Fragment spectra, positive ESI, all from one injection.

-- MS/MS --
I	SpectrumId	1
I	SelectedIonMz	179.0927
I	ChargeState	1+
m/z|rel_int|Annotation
95.0608|25|C5H7N2+ (loss of C3H4N2O)
120.0559|4|
137.0822|100|C6H9N4+ (loss of C2H2O)
138.0861|8|
147.0441|5|
179.0927|14|C8H11N4O+ precursor
Result: Ion formula C8H11N4O+; adduct and structure open. It comes off at 0.0 min.

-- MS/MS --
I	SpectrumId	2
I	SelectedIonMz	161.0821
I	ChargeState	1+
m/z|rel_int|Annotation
79.0297|11|C4H3N2+ (loss of C4H6N2)
92.0500|8|C6H6N+ (loss of C2H3N3)
93.0452|50|C5H5N2+ (loss of C3H4N2)
94.0405|3|
94.0537|3|
95.0608|17|C5H7N2+ (loss of C3H2N2)
96.0449|22|
105.0338|3|
105.0448|3|
107.0607|5|C6H7N2+ (loss of C2H2N2)
108.0560|6|C5H6N3+ (loss of C3H3N)
110.0604|3|
111.0556|9|
119.0606|17|C7H7N2+ (loss of CH2N2)
120.0559|84|C6H6N3+ (loss of C2H3N)
121.0643|24|C6H7N3+•
134.0713|15|C7H8N3+ (loss of HCN)
136.0505|5|
144.0557|3|
161.0822|100|C8H9N4+ precursor
Result: Ion formula C8H9N4+; adduct and structure open. It comes off at 0.4 min.

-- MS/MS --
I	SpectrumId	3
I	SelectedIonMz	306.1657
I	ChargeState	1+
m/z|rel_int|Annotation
84.0449|13|C4H6NO+
86.0970|60|C5H12N+
87.1002|4|
101.0713|5|C4H9N2O+
102.0553|41|C4H8NO2+
129.0659|41|C5H9N2O2+
132.1019|59|C6H14NO2+
133.1055|5|
147.0764|100|C5H11N2O3+
148.0801|6|
155.1178|4|C8H15N2O+
157.0607|7|C6H9N2O3+
173.1284|16|C8H17N2O2+
175.0713|93|C6H11N2O4+
176.0750|7|
183.1128|10|C9H15N2O2+
201.1232|9|C9H17N2O3+
219.1338|44|C9H19N2O4+ (loss of C3H5NO2)
220.1370|6|
229.1181|7|C10H17N2O4+ (loss of C2H7NO2)
270.1443|5|C12H20N3O4+ (loss of 2 H2O)
288.1551|15|C12H22N3O5+ (loss of H2O)
306.1634|4|C12H24N3O6+ precursor
Result: Likely formula C12H23N3O6 ([M+H]+, ion C12H24N3O6+). Likely class: Polypeptides. It comes off at 0.6 min.
Structure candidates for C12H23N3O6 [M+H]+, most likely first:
  Ser-Ser-Leu, CC(C)CC(NC(=O)C(CO)NC(=O)C(N)CO)C(=O)O 49%
  Ser-Ser-Ile, CCC(C)C(NC(=O)C(CO)NC(=O)C(N)CO)C(=O)O 10%
  none of these 41%

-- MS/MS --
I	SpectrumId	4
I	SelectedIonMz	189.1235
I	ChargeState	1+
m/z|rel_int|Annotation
84.0813|7|C5H10N+
85.0653|6|C5H9O+
86.0969|100|C5H12N+
87.1002|6|
102.0917|9|C5H12NO+ (loss of C3H5NO2)
126.0915|6|C7H12NO+ (loss of CH5NO2)
132.1019|72|C6H14NO2+ (loss of C2H3NO)
133.1055|5|
143.1178|52|C7H15N2O+ (loss of CH2O2)
144.1019|15|C7H14NO2+ (loss of CH3NO)
144.1207|5|
148.0967|4|
167.9768|3|
189.1235|6|C8H17N2O3+ precursor
Result: Likely formula C8H16N2O3 ([M+H]+, ion C8H17N2O3+). Likely class: Carboxylic acids and derivatives. It comes off at 0.7 min.
Structure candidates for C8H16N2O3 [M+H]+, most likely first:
  Gly-Ile, CCC(C)C(NC(=O)CN)C(=O)O 15%
  Gly-Leu, CC(C)CC(NC(=O)CN)C(=O)O 12%
  none of these 73%

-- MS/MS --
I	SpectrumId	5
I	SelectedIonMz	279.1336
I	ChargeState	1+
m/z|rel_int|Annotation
84.0450|3|C4H6NO+
86.0970|5|C5H12N+
91.0547|4|C7H7+ benzyl/tropylium
114.0552|4|C5H8NO2+ from *N1CCCC1C(=O)O
116.0708|85|C5H10NO2+ from *N1CCCC1C(=O)O
117.0744|5|
119.0493|6|C8H7O+
120.0810|29|C8H10N+ phenylalanine immonium
136.0757|100|C8H10NO+ tyrosine immonium
137.0792|8|
147.0439|3|C9H7O2+
149.0231|3|C8H5O3+
150.0581|4|
215.1395|3|
262.1070|3|C14H16NO4+ (loss of NH3)
279.1336|24|C14H19N2O4+ precursor
Result: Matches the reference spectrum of tyrosyl-proline. Formula C14H18N2O4, ion [M+H]+, structure NC(Cc1ccc(O)cc1)C(=O)N1CCCC1C(=O)O. Belongs to Carboxylic acids and derivatives. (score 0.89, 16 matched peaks). It comes off at 0.6 min.

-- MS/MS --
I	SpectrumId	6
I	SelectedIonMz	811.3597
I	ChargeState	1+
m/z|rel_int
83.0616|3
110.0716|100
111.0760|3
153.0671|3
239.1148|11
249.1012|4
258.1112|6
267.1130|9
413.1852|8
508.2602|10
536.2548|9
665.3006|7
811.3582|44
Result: No confident match or formula. It comes off at 0.6 min.

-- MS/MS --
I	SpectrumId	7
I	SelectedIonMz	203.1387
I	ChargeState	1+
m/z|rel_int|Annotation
84.0450|15|C4H6NO+
84.0813|16|C5H10N+
86.0606|11|C4H8NO+
86.0970|100|C5H12N+
87.1003|7|
88.0399|11|C3H6NO2+
100.0761|12|C5H10NO+
102.0554|9|C4H8NO2+
110.0716|5|
112.0760|39|C6H10NO+ (loss of C3H9NO2)
112.1138|6|
116.0722|9|
120.0812|5|C8H10N+ (loss of CH9NO3)
130.0499|31|C5H8NO3+ (loss of C4H11N)
132.1019|65|C6H14NO2+ (loss of C3H5NO)
133.1055|5|
140.0706|6|C7H10NO2+ (loss of C2H9NO)
140.1069|6|C8H14NO+ (loss of CH5NO2)
144.0656|7|C6H10NO3+ (loss of C3H9N)
144.1019|10|C7H14NO2+ (loss of C2H5NO)
148.0605|9|
156.1405|5|
157.0782|7|
157.1356|19|
158.1175|30|C8H16NO2+ (loss of CH3NO)
169.0884|9|
171.0633|6|
186.1152|8|
Result: Likely formula C9H18N2O3 ([M+H]+, ion C9H19N2O3+). It comes off at 0.5 min.
Structure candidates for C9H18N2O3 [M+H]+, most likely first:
  Ala-Leu, CC(C)CC(NC(=O)C(C)N)C(=O)O 17%
  Ala-Ile, CCC(C)C(NC(=O)C(C)N)C(=O)O 9%
  2-(3-aminopropanoylamino)-3-methylpentanoic acid, CCC(C)C(NC(=O)CCN)C(=O)O 5%
  H-Beta-Ala-Leu-OH, CC(C)CC(NC(=O)CCN)C(=O)O 5%
  none of these 64%

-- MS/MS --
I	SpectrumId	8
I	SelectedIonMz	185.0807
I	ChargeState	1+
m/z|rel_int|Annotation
81.0712|11|
83.0869|13|
85.0659|3|
88.0221|14|
93.0710|3|
95.0866|6|C7H11+ (loss of C2H2O4)
97.0662|7|
97.1018|14|C7H13+ (loss of C2O4)
107.0872|8|
109.0663|4|
110.0369|5|
121.1030|9|
125.0599|55|C7H9O2+ (loss of C2H4O2)
125.0976|7|
126.0646|3|
127.0403|4|
139.0762|4|
142.0271|3|
153.0200|4|
153.0545|100|C8H9O3+ (loss of CH4O)
154.0624|33|C8H10O3+•
155.0355|4|
157.0519|12|
167.1088|7|
169.0514|4|
170.0572|61|C8H10O4+•
171.0620|5|
185.0835|40|
Result: Likely formula C9H12O4 ([M+H]+, ion C9H13O4+). Likely class: Phenols. It comes off at 0.1 min.

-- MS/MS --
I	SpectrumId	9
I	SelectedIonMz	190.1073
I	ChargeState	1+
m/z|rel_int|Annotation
84.0813|32|C5H10N+
85.0653|41|C5H9O+
86.0969|9|C5H12N+
102.0917|61|C5H12NO+ (loss of C3H4O3)
103.0950|4|
126.0914|3|
134.0811|5|C5H12NO3+ (loss of C3H4O)
143.1178|3|
144.1018|100|C7H14NO2+ (loss of CH2O2)
145.1053|10|
148.0967|24|C6H14NO3+ (loss of C2H2O)
190.1073|7|C8H16NO4+ precursor
Result: Ion formula C8H16NO4+; adduct and structure open. It comes off at 0.5 min.

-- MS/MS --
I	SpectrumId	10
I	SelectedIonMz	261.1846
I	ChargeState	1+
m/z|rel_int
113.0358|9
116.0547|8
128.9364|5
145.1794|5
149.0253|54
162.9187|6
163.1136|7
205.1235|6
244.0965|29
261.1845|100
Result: No confident match or formula. It comes off at 0.1 min.

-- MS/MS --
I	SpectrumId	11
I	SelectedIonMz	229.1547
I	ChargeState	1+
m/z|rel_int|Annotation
84.0450|5|C4H6NO+
86.0970|100|C5H12N+
87.1002|3|
115.0868|3|
116.0708|87|C5H10NO2+
117.0742|6|
118.0863|4|C5H12NO2+
126.0915|5|C7H12NO+
144.1019|12|C7H14NO2+ (loss of C4H7NO)
167.0702|7|
169.0858|6|C9H13O3+ (loss of C2H8N2)
183.1131|6|C9H15N2O2+ (loss of C2H6O)
229.1545|25|C11H21N2O3+ precursor
Result: Likely formula C11H20N2O3 ([M+H]+, ion C11H21N2O3+). Likely class: Carboxylic acids and derivatives. It comes off at 0.7 min.
Structure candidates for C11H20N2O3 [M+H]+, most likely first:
  Leucylproline, CC(C)CC(N)C(=O)N1CCCC1C(=O)O 9%
  H-Ile-Pro-OH, CCC(C)C(N)C(=O)N1CCCC1C(=O)O 3%
  none of these 88%

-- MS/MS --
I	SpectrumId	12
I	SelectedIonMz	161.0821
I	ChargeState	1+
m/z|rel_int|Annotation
79.0297|16|C4H3N2+ (loss of C4H6N2)
80.0502|3|
92.0499|9|C6H6N+ (loss of C2H3N3)
93.0452|59|C5H5N2+ (loss of C3H4N2)
94.0405|3|
94.0478|4|
95.0608|16|C5H7N2+ (loss of C3H2N2)
96.0448|22|
105.0339|6|
105.0447|3|
107.0607|5|C6H7N2+ (loss of C2H2N2)
108.0559|7|C5H6N3+ (loss of C3H3N)
110.0603|3|
111.0556|9|
119.0606|19|C7H7N2+ (loss of CH2N2)
120.0558|92|C6H6N3+ (loss of C2H3N)
121.0643|25|C6H7N3+•
134.0713|19|C7H8N3+ (loss of HCN)
136.0507|3|
161.0822|100|C8H9N4+ precursor
Result: Ion formula C8H9N4+; adduct and structure open. It comes off at 0.1 min.

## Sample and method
Listed for the study as a whole: Homo sapiens, environmental samples
Acquired on: Orbitrap (Q-Exactive)
Preparation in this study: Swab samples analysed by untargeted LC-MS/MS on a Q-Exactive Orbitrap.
Study design: Runs are organised into five groups on two plates, with blanks and QC runs.
Material: swab
